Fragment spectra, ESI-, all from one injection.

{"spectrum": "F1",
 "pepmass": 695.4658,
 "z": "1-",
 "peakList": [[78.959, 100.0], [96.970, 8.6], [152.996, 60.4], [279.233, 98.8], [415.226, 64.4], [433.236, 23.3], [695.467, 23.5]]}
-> phosphatidic acid; PA 18:2_18:2; C39H69O8P; [M-H]-.
Peak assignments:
- 78.959 O3P-
- 96.970 H2O4P-
- 152.996 C3H6O5P-
- 279.233 C18H31O2-
- 415.226 C21H36O6P-
- 433.236 C21H38O7P-
- 695.467 precursor

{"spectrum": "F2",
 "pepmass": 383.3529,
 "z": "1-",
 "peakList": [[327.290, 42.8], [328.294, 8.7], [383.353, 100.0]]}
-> The ion is C24H47O3-.
Peak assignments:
- 327.290 C20H39O3- (loss of C4H8)
- 383.353 precursor

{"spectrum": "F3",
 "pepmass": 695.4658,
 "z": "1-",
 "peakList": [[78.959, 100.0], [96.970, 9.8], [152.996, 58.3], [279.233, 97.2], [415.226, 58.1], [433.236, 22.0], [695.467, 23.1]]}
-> [M-H]- of PA 18:2_18:2, C39H69O8P (rule-based lipid annotation).
Peak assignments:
- 78.959 O3P-
- 96.970 H2O4P-
- 152.996 C3H6O5P-
- 279.233 C18H31O2-
- 415.226 C21H36O6P-
- 433.236 C21H38O7P-
- 695.467 precursor

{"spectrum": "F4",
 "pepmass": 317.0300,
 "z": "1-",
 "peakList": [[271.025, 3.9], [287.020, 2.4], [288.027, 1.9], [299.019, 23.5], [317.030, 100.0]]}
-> The ion is C15H9O8-. Class: Anthracenes.

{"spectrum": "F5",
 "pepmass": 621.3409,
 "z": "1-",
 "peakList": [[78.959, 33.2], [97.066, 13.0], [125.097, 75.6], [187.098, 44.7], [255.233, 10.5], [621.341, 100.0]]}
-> C30H54O11P-; most likely C30H55O11P as [M-H]-. No structure assigned. Class: Glycerophospholipids.
Peak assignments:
- 78.959 O3P-
- 97.066 C6H9O-
- 125.097 C8H13O-
- 187.098 C9H15O4-
- 255.233 C16H31O2-
- 621.341 precursor
